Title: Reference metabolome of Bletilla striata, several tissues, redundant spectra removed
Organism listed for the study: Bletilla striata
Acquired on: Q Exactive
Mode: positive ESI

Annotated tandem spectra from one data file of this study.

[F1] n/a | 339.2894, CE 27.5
339.2892 <100> [C21H39O3+ precursor]
69.0707 <53> [C5H9+]
55.0551 <41> [C4H7+]
83.0862 <35> [C6H11+]
81.0705 <34> [C6H9+]
95.0861 <32> [C7H11+]
67.0551 <29> [C5H7+]
97.1017 <21> [C7H13+]
93.0705 <19> [C7H9+]
57.0344 <18> [C3H5O+]
57.0708 <18> [C4H9+]
121.1015 <18> [C9H13+]
109.1015 <14> [C8H13+]
79.0549 <13> [C6H7+]
135.1170 <12> [C10H15+]
107.0860 <12> [C8H11+]
71.0864 <8> [C5H11+]
149.1329 <7> [C11H17+ (C10H22O3 lost)]
123.1171 <6> [C9H15+]
97.0652 <6> [C6H9O+]
111.1174 <5> [C8H15+]
265.2524 <4>
Best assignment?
Ion C21H39O3+, likely [M+H-H2O]+ of C21H40O4; structure open. Likely class: Glycerolipids.

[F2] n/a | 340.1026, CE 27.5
178.0500 <100> [C9H8NO3+ (C6H10O5 lost)]
132.0444 <5> [C8H6NO+]
85.0291 <5> [C4H5O2+]
69.0343 <2>
Which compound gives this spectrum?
The ion is C15H18NO8+.

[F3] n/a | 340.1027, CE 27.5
178.0500 <100> [C9H8NO3+ (C6H10O5 lost)]
132.0448 <5> [C8H6NO+]
85.0291 <5> [C4H5O2+]
69.0344 <3> [C4H5O+]
Which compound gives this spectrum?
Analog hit: Esculin | O=c1ccc2cc(OC3OC(CO)C(O)C(O)C3O)c(O)cc2o1 | [M+H]+ | delta -0.9840 | +HN -O. 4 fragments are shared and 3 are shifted. Formula C15H17NO8, [M+H]+. The link is tentative.

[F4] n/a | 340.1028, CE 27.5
178.0500 <100> [C9H8NO3+ (C6H10O5 lost)]
132.0446 <6> [C8H6NO+]
85.0291 <5> [C4H5O2+]
69.0342 <2>
Annotation?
The ion is C15H18NO8+.

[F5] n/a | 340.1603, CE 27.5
85.0291 <100> [C4H5O2+]
105.0187 <85> [C3H5O4+]
127.0392 <69> [C6H7O3+]
87.0083 <62> [C3H3O3+]
97.0290 <43> [C5H5O2+]
69.0343 <36> [C4H5O+]
145.0497 <34> [C6H9O4+ (C7H17NO5 lost)]
109.0288 <25> [C6H5O2+]
231.0498 <22>
81.0342 <19> [C5H5O+]
99.0446 <14> [C5H7O2+]
57.0343 <7> [C3H5O+]
73.0291 <7> [C3H5O2+]
71.0288 <6>
71.0497 <6> [C4H7O+]
159.0289 <6> [C6H7O5+ (C7H19NO4 lost)]
249.0611 <6>
53.0394 <6> [C4H5+]
61.0291 <5> [C2H5O2+]
178.0504 <5> [C9H8NO3+ (C4H18O6 lost)]
55.0186 <3>
68.9978 <3>
Identity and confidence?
Ion C13H26NO9+, likely [M+NH4]+ of C13H22O9; structure open.
Ranked candidates for C13H22O9 [M+NH4]+: 11% CCCCOC1OC(COC(=O)CC(=O)O)C(O)C(O)C1O (in silico); 3% CC(C)COC1OC(COC(=O)CC(=O)O)C(O)C(O)C1O (in silico); 86% other

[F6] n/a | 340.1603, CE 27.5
85.0291 <100> [C4H5O2+]
105.0188 <79> [C3H5O4+]
127.0393 <77> [C6H7O3+]
87.0084 <57> [C3H3O3+]
69.0344 <45> [C4H5O+]
145.0497 <33> [C6H9O4+ (C7H17NO5 lost)]
97.0290 <31> [C5H5O2+]
109.0290 <30> [C6H5O2+]
81.0342 <23> [C5H5O+]
231.0499 <22>
159.0291 <11> [C6H7O5+ (C7H19NO4 lost)]
99.0446 <8> [C5H7O2+]
249.0614 <8>
71.0241 <7>
189.0402 <5>
129.0182 <5> [C5H5O4+]
73.0290 <5> [C3H5O2+]
53.0394 <5> [C4H5+]
68.9978 <4> [C3HO2+]
316.2523 <4>
109.1501 <4>
265.8915 <4>
What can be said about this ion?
Ion C13H26NO9+, likely [M+NH4]+ of C13H22O9; structure open.
Ranked candidates for C13H22O9 [M+NH4]+: 11% CCCCOC1OC(COC(=O)CC(=O)O)C(O)C(O)C1O (in silico); 3% CC(C)COC1OC(COC(=O)CC(=O)O)C(O)C(O)C1O (in silico); 86% other

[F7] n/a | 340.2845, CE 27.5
340.2852 <100> [C20H38NO3+ precursor]
60.0453 <29> [C2H6NO+]
69.0707 <20> [C5H9+]
81.0706 <17> [C6H9+]
83.0862 <17> [C6H11+]
55.0551 <16> [C4H7+]
298.2740 <15>
95.0861 <14> [C7H11+]
67.0550 <13> [C5H7+]
280.2638 <11> [C18H34NO+ (C2H4O2 lost)]
142.1593 <9> [C9H20N+ (C11H18O3 lost)]
97.1017 <9> [C7H13+]
109.1017 <9> [C8H13+]
93.0705 <5> [C7H9+]
263.2375 <5> [C18H31O+ (C2H7NO2 lost)]
154.1226 <5> [C9H16NO+ (C11H22O2 lost)]
57.0709 <5> [C4H9+]
91.0548 <4> [C7H7+]
133.1015 <4> [C10H13+]
119.0859 <4> [C9H11+]
105.0702 <4> [C8H9+]
322.2740 <4>
Identity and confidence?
The ion is C20H38NO3+.

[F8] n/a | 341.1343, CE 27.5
207.0765 <100> [C10H11N2O3+ (C5H10O4 lost)]
323.1239 <34> [C15H19N2O6+ (H2O lost)]
341.1347 <25> [C15H21N2O7+ precursor]
81.0342 <16> [C5H5O+]
69.0343 <15> [C4H5O+]
161.0711 <11> [C9H9N2O+ (C6H12O6 lost)]
189.0659 <9> [C10H9N2O2+ (C5H12O5 lost)]
191.0817 <7> [C10H11N2O2+ (C5H10O5 lost)]
163.0867 <7> [C9H11N2O+ (C6H10O6 lost)]
99.0446 <6> [C5H7O2+]
133.0761 <5> [C8H9N2+]
71.0499 <4> [C4H7O+]
57.0344 <2>
55.0185 <2>
134.0601 <2>
Best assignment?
Ion C15H21N2O7+, likely [M+H]+ of C15H20N2O7; structure open.

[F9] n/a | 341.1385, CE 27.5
137.0598 <100> [C8H9O2+]
175.0755 <39> [C11H11O2+ (C9H10O3 lost)]
251.1066 <10> [C17H15O2+ (C3H6O3 lost)]
122.0365 <10>
311.1280 <9> [C19H19O4+ (CH2O lost)]
219.0805 <9> [C16H11O+ (C4H10O4 lost)]
279.1021 <9> [C18H15O3+ (C2H6O2 lost)]
161.0598 <9> [C10H9O2+ (C10H12O3 lost)]
191.0855 <8> [C15H11+ (C5H10O5 lost)]
199.0753 <7> [C13H11O2+ (C7H10O3 lost)]
187.0752 <7> [C12H11O2+ (C8H10O3 lost)]
203.0857 <6> [C16H11+ (C4H10O5 lost)]
291.1013 <6>
231.0807 <5> [C17H11O+ (C3H10O4 lost)]
91.0548 <5> [C7H7+]
247.0761 <5> [C17H11O2+ (C3H10O3 lost)]
292.1090 <5>
105.0705 <5> [C8H9+]
147.0802 <4> [C10H11O+ (C10H10O4 lost)]
115.0543 <4> [C9H7+]
202.0778 <4>
259.0759 <4>
Best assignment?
The ion is C20H21O5+.

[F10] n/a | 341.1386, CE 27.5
137.0599 <100> [C8H9O2+]
175.0755 <53> [C11H11O2+ (C9H10O3 lost)]
161.0600 <12> [C10H9O2+ (C10H12O3 lost)]
187.0757 <11> [C12H11O2+ (C8H10O3 lost)]
341.1357 <9> [C20H21O5+ precursor]
279.1017 <9> [C18H15O3+ (C2H6O2 lost)]
251.1071 <9> [C17H15O2+ (C3H6O3 lost)]
219.0808 <9> [C16H11O+ (C4H10O4 lost)]
191.0860 <8> [C15H11+ (C5H10O5 lost)]
311.1273 <8>
91.0549 <8> [C7H7+]
122.0364 <8>
147.0804 <8> [C10H11O+ (C10H10O4 lost)]
291.1017 <7> [C19H15O3+ (CH6O2 lost)]
119.0861 <7> [C9H11+]
105.0704 <6> [C8H9+]
323.1266 <6>
115.0546 <5> [C9H7+]
203.0861 <5> [C16H11+ (C4H10O5 lost)]
129.0706 <5> [C10H9+]
133.0651 <5> [C9H9O+]
160.0518 <5>
Identity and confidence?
The ion is C20H21O5+.

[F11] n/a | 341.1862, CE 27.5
148.1122 <100> [C10H14N+ (C10H11NO3 lost)]
133.0888 <10>
341.1863 <5> [C20H25N2O3+ precursor]
105.0704 <4> [C8H9+]
137.0598 <4> [C8H9O2+]
175.0753 <2>
What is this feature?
Ion C20H25N2O3+, likely [M+H]+ of C20H24N2O3; structure open.

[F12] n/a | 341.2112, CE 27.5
151.0756 <100> [C9H11O2+ (C13H18O lost)]
341.2114 <57> [C22H29O3+ precursor]
283.1696 <24> [C19H23O2+ (C3H6O lost)]
95.0862 <22> [C7H11+]
85.0656 <20> [C5H9O+]
229.1222 <20> [C15H17O2+ (C7H12O lost)]
189.0910 <19> [C12H13O2+ (C10H16O lost)]
191.1069 <18> [C12H15O2+ (C10H14O lost)]
145.1013 <18> [C11H13+ (C11H16O3 lost)]
93.0706 <16> [C7H9+]
105.0704 <15> [C8H9+]
81.0706 <13> [C6H9+]
133.1014 <12> [C10H13+]
323.2007 <12> [C22H27O2+ (H2O lost)]
123.0808 <12> [C8H11O+]
201.0914 <12> [C13H13O2+ (C9H16O lost)]
119.0857 <11> [C9H11+]
137.0595 <10> [C8H9O2+]
241.1227 <10> [C16H17O2+ (C6H12O lost)]
175.0758 <9> [C11H11O2+ (C11H18O lost)]
215.1071 <9> [C14H15O2+ (C8H14O lost)]
67.0551 <9> [C5H7+]
Identity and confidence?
The ion is C22H29O3+.
